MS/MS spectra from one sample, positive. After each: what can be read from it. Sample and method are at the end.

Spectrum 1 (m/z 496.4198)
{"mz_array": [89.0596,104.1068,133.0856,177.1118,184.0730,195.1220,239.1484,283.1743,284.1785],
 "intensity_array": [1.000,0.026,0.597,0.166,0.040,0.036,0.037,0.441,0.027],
 "label": ["","","","","","","","C12H27O7+",""]}
Assignment: Ion C26H58NO7+, likely [M+NH4]+ of C26H54O7; structure open. Likely class: Organooxygen compounds. Confidence 0.92. Elutes at 7.8 min.
Ranked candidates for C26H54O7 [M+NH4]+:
  3,6,9,12,15,18-Hexaoxadotriacontan-1-ol, CCCCCCCCCCCCCCOCCOCCOCCOCCOCCOCCO 0.30
  CCCCCCCCCCCCC(C)OCCOCCOCCOCCOCCOCCO (in silico) 0.07
  none of these 0.63

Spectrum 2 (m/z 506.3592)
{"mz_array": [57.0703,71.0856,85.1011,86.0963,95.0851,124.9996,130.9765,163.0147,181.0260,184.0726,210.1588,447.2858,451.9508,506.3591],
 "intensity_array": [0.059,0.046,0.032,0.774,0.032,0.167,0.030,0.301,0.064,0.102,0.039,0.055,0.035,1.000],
 "label": ["C4H9+","C5H11+","C6H13+","C5H12N+","C7H11+","C2H6O4P+","","C5H8O4P+","C5H10O5P+","C5H15NO4P+","","C23H44O6P+ loss of C3H9N","","C26H53NO6P+ (precursor)"]}
Assignment: Ion formula C26H53NO6P+; adduct and structure open. Likely class: Glycerophospholipids. Confidence 1.00. Elutes at 7.2 min.

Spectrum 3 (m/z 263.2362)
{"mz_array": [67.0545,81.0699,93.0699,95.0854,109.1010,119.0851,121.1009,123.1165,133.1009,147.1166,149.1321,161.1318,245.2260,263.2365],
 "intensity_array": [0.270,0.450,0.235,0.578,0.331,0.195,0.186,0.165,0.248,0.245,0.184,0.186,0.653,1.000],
 "label": ["C5H7+","C6H9+","C7H9+","C7H11+","C8H13+","C9H11+","C9H13+","C9H15+","C10H13+","C11H15+","C11H17+","C12H17+","C18H29+ loss of H2O","C18H31O+ (precursor)"]}
Assignment: Ion formula C18H31O+; adduct and structure open. Likely class: Fatty Acyls. Confidence 1.00. Elutes at 7.2 min.

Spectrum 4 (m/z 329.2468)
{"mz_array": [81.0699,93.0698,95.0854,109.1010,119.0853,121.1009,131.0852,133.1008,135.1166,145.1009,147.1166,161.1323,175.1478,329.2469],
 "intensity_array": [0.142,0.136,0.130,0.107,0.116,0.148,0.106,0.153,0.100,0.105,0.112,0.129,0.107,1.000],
 "label": ["C6H9+","C7H9+","C7H11+","C8H13+","C9H11+","C9H13+","C10H11+","C10H13+","C10H15+","C11H13+","C11H15+","C12H17+","C13H19+","C22H33O2+ (precursor)"]}
Assignment: Ion formula C22H33O2+; adduct and structure open. Likely class: Fatty Acyls. Confidence 1.00. Elutes at 7.7 min.

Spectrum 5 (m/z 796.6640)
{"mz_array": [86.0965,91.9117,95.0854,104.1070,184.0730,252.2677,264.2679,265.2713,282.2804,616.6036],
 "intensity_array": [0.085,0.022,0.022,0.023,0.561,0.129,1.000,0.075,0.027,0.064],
 "label": ["","","","","","C17H34N+","C18H34N+","","","C41H78NO2+"]}
Assignment: HexCer 18:1;O2/23:1, C47H89NO8, [M+H]+; hexosylceramide by its class-specific fragments. Elutes at 7.3 min.

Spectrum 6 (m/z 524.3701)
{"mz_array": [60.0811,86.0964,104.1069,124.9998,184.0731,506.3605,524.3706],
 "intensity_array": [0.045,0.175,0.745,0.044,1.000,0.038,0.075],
 "label": ["C3H10N+","C5H12N+","C5H14NO+","C2H6O4P+","C5H15NO4P+","","C26H55NO7P+ (precursor)"]}
Assignment: Fragments are those of a lysophosphatidylcholine. Mass fits LPC 18:0, C26H54NO7P, as [M+H]+. Elutes at 7.3 min.

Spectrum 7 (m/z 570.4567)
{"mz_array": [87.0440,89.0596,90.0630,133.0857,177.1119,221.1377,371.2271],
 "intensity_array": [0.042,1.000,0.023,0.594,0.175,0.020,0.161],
 "label": ["C4H7O2+","C4H9O2+","","C6H13O3+","C8H17O4+","","C16H35O9+"]}
Assignment: Ion C29H64NO9+, likely [M+NH4]+ of C29H60O9; structure open. Likely class: Organooxygen compounds. Confidence 0.96. Elutes at 7.4 min.
Ranked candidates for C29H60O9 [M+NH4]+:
  CCCCCCCCCCCC(C)OCCOCCOCCOCCOCCOCCOCCOCCO 0.26
  CCCCCCCCCCCCCOCCOCCOCCOCCOCCOCCOCCOCCO 0.14
  CCCCCCCCCCC(CC)OCCOCCOCCOCCOCCOCCOCCOCCO (in silico) 0.04
  CCCCCCC(CCCCCC)OCCOCCOCCOCCOCCOCCOCCOCCO (in silico) 0.03
  none of these 0.53

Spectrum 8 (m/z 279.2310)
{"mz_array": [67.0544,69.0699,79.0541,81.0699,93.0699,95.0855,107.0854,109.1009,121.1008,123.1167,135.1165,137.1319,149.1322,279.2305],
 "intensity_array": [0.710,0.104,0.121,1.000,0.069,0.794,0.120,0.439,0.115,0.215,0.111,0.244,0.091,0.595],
 "label": ["C5H7+","C5H9+","C6H7+","C6H9+","C7H9+","C7H11+","C8H11+","C8H13+","C9H13+","C9H15+","C10H15+","C10H17+","C11H17+","C18H31O2+ (precursor)"]}
Assignment: Ion formula C18H31O2+; adduct and structure open. Likely class: Fatty Acyls. Confidence 1.00. Elutes at 7.3 min.

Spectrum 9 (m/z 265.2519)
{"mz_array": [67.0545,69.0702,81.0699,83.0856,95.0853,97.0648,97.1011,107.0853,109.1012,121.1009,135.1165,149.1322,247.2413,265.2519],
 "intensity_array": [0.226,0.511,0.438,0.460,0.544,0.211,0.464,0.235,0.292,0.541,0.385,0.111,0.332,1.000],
 "label": ["C5H7+","C5H9+","C6H9+","C6H11+","C7H11+","C6H9O+","C7H13+","C8H11+","C8H13+","C9H13+","C10H15+","C11H17+","C18H31+ loss of H2O","C18H33O+ (precursor)"]}
Assignment: Ion formula C18H33O+; adduct and structure open. Likely class: Fatty Acyls. Confidence 1.00. Elutes at 7.8 min.

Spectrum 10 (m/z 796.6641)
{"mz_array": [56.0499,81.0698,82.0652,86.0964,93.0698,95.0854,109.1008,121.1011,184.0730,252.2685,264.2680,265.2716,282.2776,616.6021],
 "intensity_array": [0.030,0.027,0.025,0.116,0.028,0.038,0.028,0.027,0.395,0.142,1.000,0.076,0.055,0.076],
 "label": ["","","","","","","","","","C17H34N+","C18H34N+","","C18H36NO+","C41H78NO2+"]}
Assignment: Lipid: HexCer 18:1;O2/23:1 (C47H89NO8, [M+H]+). Elutes at 7.9 min.

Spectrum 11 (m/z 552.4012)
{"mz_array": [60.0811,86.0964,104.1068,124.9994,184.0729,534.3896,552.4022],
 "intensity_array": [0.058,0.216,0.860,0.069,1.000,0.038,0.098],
 "label": ["C3H10N+","C5H12N+","C5H14NO+","C2H6O4P+","C5H15NO4P+","","C28H59NO7P+ (precursor)"]}
Assignment: LPC 20:0, C28H58NO7P, [M+H]+; lysophosphatidylcholine by its class-specific fragments. Branching and the place of the chain on the backbone are not determined. Elutes at 7.5 min.

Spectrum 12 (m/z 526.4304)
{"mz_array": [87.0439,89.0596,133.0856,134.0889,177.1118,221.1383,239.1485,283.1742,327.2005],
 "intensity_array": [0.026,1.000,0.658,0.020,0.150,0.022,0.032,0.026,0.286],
 "label": ["","","","","","","","","C14H31O8+"]}
Assignment: Ion C27H60NO8+, likely [M+NH4]+ of C27H56O8; structure open. Likely class: Organooxygen compounds. Confidence 0.99. Elutes at 7.4 min.
Ranked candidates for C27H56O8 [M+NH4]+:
  CCCCCCCCCCCCCOCCOCCOCCOCCOCCOCCOCCO 0.19
  CCCCCCCCCCCC(C)OCCOCCOCCOCCOCCOCCOCCO (in silico) 0.10
  none of these 0.71

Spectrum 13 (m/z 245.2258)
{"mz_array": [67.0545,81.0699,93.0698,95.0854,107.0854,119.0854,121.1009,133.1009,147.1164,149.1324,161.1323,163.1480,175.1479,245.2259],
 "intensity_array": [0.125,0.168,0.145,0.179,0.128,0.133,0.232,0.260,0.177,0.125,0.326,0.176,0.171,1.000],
 "label": ["C5H7+","C6H9+","C7H9+","C7H11+","C8H11+","C9H11+","C9H13+","C10H13+","C11H15+ loss of C7H14","C11H17+ loss of C7H12","C12H17+ loss of C6H12","C12H19+ loss of C6H10","C13H19+ loss of C5H10","C18H29+ (precursor)"]}
Assignment: Ion formula C18H29+; adduct and structure open. Confidence 1.00. Elutes at 7.4 min.

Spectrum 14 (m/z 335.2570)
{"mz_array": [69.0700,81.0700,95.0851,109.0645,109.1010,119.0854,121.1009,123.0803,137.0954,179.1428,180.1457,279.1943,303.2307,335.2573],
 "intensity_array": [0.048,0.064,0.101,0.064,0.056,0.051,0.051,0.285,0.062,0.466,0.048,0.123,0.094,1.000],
 "label": ["C5H9+","C6H9+","C7H11+","C7H9O+","C8H13+","C9H11+","C9H13+","C8H11O+","C9H13O+","C12H19O+","","C17H27O3+ loss of C4H8","C20H31O2+ loss of CH4O","C21H35O3+ (precursor)"]}
Assignment: Ion formula C21H35O3+; adduct and structure open. Confidence 1.00. Elutes at 7.4 min.

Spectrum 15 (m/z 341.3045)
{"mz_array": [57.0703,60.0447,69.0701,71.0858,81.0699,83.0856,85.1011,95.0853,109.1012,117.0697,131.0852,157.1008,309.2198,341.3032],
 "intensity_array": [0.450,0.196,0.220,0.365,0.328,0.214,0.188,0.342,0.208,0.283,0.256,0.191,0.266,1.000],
 "label": ["C4H9+","","C5H9+","C5H11+","C6H9+","C6H11+","C6H13+","C7H11+","C8H13+","C9H9+","C10H11+","","","C21H41O3+ (precursor)"]}
Assignment: Ion formula C21H41O3+; adduct and structure open. May be an in-source fragment. Confidence 1.00. Elutes at 7.2 min.

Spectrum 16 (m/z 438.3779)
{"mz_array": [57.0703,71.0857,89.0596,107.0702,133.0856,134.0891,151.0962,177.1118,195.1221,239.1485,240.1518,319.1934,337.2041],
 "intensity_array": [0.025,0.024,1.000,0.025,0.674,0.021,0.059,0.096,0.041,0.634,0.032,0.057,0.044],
 "label": ["","","","","","","C6H15O4+","","C8H19O5+","C10H23O6+","","",""]}
Assignment: Ion C23H52NO6+, likely [M+NH4]+ of C23H48O6; structure open. Likely class: Organooxygen compounds. Confidence 0.97. Elutes at 7.4 min.
Ranked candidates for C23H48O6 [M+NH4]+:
  2-[2-[2-[2-(2-tridecoxyethoxy)ethoxy]ethoxy]ethoxy]ethanol, CCCCCCCCCCCCCOCCOCCOCCOCCOCCO 0.14
  CCCCCCCCCCCC(C)OCCOCCOCCOCCOCCO (in silico) 0.09
  CCCCCCCC(CCCCC)OCCOCCOCCOCCOCCO 0.03
  none of these 0.74

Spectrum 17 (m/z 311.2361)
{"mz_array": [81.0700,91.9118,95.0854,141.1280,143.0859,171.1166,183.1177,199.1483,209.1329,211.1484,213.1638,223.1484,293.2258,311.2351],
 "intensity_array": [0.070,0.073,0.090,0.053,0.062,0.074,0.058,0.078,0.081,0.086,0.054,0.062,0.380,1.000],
 "label": ["C6H9+","","C7H11+","C9H17O+","C11H11+","C13H15+","","C15H19+","C16H17+","C16H19+","C16H21+ loss of C6H10O","C17H19+ loss of C5H12O","C22H29+ loss of H2O","C22H31O+ (precursor)"]}
Assignment: Ion formula C22H31O+; adduct and structure open. Confidence 0.99. Elutes at 7.3 min.

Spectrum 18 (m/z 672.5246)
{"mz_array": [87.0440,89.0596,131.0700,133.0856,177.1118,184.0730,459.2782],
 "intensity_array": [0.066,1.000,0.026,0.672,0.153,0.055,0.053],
 "label": ["C4H7O2+","C4H9O2+","","C6H13O3+","C8H17O4+","","C20H43O11+"]}
Assignment: Ion C34H74NO11+, likely [M+NH4]+ of C34H70O11; structure open. Likely class: Organooxygen compounds. Confidence 0.92. Elutes at 7.7 min.
Ranked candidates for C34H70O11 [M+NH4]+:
  CCCCCCCCCCCCCCOCCOCCOCCOCCOCCOCCOCCOCCOCCOCCO 0.28
  CCCCCCCCCCCCC(C)OCCOCCOCCOCCOCCOCCOCCOCCOCCOCCO (in silico) 0.05
  none of these 0.67

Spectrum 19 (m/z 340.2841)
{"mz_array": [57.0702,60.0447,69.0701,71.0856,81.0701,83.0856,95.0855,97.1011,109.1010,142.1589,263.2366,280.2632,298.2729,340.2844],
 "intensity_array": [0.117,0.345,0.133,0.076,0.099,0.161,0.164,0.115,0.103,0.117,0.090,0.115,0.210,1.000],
 "label": ["C4H9+","C2H6NO+","C5H9+","C5H11+","C6H9+","C6H11+","C7H11+","C7H13+","C8H13+","C9H20N+","C18H31O+ loss of C2H7NO2","C18H34NO+ loss of C2H4O2","C18H36NO2+ loss of C2H2O","C20H38NO3+ (precursor)"]}
Assignment: Ion formula C20H38NO3+; adduct and structure open. Confidence 1.00. Elutes at 7.2 min.

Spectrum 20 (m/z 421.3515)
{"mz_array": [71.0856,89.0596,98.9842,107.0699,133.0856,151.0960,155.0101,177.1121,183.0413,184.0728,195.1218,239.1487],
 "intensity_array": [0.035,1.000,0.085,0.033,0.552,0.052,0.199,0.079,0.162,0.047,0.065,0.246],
 "label": ["","","","","","C6H15O4+","","","","","C8H19O5+","C10H23O6+"]}
Assignment: Ion C23H49O6+, likely [M+H]+ of C23H48O6; structure open. Likely class: Organooxygen compounds. Confidence 0.95. Elutes at 7.4 min.
Ranked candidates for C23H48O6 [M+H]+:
  2-[2-[2-[2-(2-tridecoxyethoxy)ethoxy]ethoxy]ethoxy]ethanol, CCCCCCCCCCCCCOCCOCCOCCOCCOCCO 0.12
  CCCCCCCCCCCC(C)OCCOCCOCCOCCOCCO (in silico) 0.03
  none of these 0.85

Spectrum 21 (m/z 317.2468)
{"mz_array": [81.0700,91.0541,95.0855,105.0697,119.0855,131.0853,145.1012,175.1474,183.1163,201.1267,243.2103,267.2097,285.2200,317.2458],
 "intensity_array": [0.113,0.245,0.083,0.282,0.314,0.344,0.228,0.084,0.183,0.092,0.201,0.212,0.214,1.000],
 "label": ["C6H9+","C7H7+","C7H11+","C8H9+","C9H11+","C10H11+","C11H13+","C13H19+","","C14H17O+","C18H27+ loss of C3H6O2","C20H27+ loss of CH6O2","C20H29O+ loss of CH4O","C21H33O2+ (precursor)"]}
Assignment: Ion formula C21H33O2+; adduct and structure open. Confidence 1.00. Elutes at 7.2 min.

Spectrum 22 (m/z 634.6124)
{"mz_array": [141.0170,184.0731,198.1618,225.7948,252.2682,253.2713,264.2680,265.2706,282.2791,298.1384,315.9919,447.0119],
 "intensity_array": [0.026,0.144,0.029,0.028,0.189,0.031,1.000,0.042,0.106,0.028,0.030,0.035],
 "label": ["","","","","C17H34N+","","C18H34N+","","C18H36NO+","","",""]}
Assignment: Fragments are those of a ceramide. Mass fits Cer 18:1;O2/23:1, C41H79NO3, as [M+H]+. Double-bond positions are not determined. Elutes at 7.8 min.

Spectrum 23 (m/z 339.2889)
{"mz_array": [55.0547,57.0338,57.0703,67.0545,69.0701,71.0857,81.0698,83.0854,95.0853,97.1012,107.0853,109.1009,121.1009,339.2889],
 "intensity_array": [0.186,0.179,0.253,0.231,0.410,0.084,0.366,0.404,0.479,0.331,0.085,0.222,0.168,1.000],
 "label": ["C4H7+","C3H5O+","C4H9+","C5H7+","C5H9+","C5H11+","C6H9+","C6H11+","C7H11+","C7H13+","C8H11+","C8H13+","C9H13+","C21H39O3+ (precursor)"]}
Assignment: Ion C21H39O3+, likely [M+H-H2O]+ of C21H40O4; structure open. Likely class: Glycerolipids. Confidence 0.98. Elutes at 7.8 min.

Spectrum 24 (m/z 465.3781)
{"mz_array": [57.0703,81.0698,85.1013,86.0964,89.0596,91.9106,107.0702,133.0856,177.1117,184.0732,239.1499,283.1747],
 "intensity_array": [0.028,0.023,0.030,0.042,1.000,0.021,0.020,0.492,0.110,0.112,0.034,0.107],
 "label": ["","","","","","","","","","","","C12H27O7+"]}
Assignment: Ion C25H53O7+, likely [M+H]+ of C25H52O7; structure open. Likely class: Organooxygen compounds. Confidence 0.97. Elutes at 7.4 min.
Ranked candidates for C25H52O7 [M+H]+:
  CCCCCCCCCCCCCOCCOCCOCCOCCOCCOCCO 0.18
  CCCCCCCCCCCC(C)OCCOCCOCCOCCOCCOCCO (in silico) 0.09
  none of these 0.73

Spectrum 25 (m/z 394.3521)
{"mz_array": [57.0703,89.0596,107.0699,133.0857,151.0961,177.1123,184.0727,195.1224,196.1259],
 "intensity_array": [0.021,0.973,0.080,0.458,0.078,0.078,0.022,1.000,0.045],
 "label": ["","","C4H11O3+","","C6H15O4+","","","C8H19O5+",""]}
Assignment: Ion C21H48NO5+, likely [M+NH4]+ of C21H44O5; structure open. Likely class: Organooxygen compounds. Confidence 0.98. Elutes at 7.4 min.
Ranked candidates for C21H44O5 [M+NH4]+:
  2-[2-[2-(2-tridecoxyethoxy)ethoxy]ethoxy]ethanol, CCCCCCCCCCCCCOCCOCCOCCOCCO 0.13
  2-[2-[2-(2-tridecan-7-yloxyethoxy)ethoxy]ethoxy]ethanol, CCCCCCC(CCCCCC)OCCOCCOCCOCCO 0.06
  CCCCCCCCCCCC(C)OCCOCCOCCOCCO (in silico) 0.04
  none of these 0.77

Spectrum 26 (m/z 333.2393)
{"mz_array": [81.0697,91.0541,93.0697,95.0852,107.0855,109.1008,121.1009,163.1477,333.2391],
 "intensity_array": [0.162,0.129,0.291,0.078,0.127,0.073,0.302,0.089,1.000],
 "label": ["C6H9+","C7H7+","C7H9+","C7H11+","C8H11+","C8H13+","C9H13+","C12H19+","C19H34NaO3+ (precursor)"]}
Assignment: Ion formula C19H34NaO3+; adduct and structure open. This ion alone may not settle the call. Confidence 0.95. Elutes at 7.8 min.

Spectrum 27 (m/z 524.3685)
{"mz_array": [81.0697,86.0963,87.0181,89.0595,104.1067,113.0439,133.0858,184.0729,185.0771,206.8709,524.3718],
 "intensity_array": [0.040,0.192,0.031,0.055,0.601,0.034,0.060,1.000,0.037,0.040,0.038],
 "label": ["","C5H12N+","","","C5H14NO+","","","C5H15NO4P+","","","C26H55NO7P+ (precursor)"]}
Assignment: Level 3: LPC 18:0 | C26H54NO7P | [M+H]+. Branching and the place of the chain on the backbone are not determined. Elutes at 7.8 min.

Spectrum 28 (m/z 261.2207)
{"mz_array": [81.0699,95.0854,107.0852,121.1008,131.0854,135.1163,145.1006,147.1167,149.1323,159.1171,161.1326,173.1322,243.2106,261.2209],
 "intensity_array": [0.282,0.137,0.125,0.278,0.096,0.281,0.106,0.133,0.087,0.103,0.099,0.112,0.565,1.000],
 "label": ["C6H9+","C7H11+","C8H11+","C9H13+","C10H11+","C10H15+","C11H13+","C11H15+","C11H17+","C12H15+","C12H17+","C13H17+ loss of C5H12O","C18H27+ loss of H2O","C18H29O+ (precursor)"]}
Assignment: Ion formula C18H29O+; adduct and structure open. Likely class: Fatty Acyls. Confidence 1.00. Elutes at 7.5 min.

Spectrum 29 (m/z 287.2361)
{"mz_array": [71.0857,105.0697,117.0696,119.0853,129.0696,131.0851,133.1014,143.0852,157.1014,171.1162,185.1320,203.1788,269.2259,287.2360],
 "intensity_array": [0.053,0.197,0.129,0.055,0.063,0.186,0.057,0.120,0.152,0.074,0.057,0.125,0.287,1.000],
 "label": ["C5H11+","C8H9+","C9H9+","C9H11+","C10H9+","C10H11+","C10H13+","C11H11+","C12H13+","C13H15+","C14H17+","C15H23+ loss of C5H8O","C20H29+ loss of H2O","C20H31O+ (precursor)"]}
Assignment: Ion formula C20H31O+; adduct and structure open. Confidence 1.00. Elutes at 7.4 min.

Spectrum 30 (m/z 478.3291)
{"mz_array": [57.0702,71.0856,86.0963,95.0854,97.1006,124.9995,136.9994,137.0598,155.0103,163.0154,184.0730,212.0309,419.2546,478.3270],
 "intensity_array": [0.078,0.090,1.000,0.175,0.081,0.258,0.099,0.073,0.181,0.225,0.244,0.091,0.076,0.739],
 "label": ["C4H9+","C5H11+","C5H12N+","C7H11+","C7H13+","C2H6O4P+","C3H6O4P+","C8H9O2+","C3H8O5P+","C5H8O4P+","C5H15NO4P+","C5H11NO6P+","C21H40O6P+ loss of C3H9N","C24H49NO6P+ (precursor)"]}
Assignment: Ion formula C24H49NO6P+; adduct and structure open. Likely class: Glycerophospholipids. Confidence 1.00. Elutes at 7.4 min.

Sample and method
Sample origin: Mus musculus
Acquired on: Q Exactive
Study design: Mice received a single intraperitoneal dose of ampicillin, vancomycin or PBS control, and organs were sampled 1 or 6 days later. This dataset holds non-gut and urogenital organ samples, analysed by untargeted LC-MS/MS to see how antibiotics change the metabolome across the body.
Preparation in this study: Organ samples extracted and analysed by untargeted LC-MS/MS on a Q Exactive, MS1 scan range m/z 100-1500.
Sample metadata: sex: female
Title: ABX 3D Mouse Plates 22-28
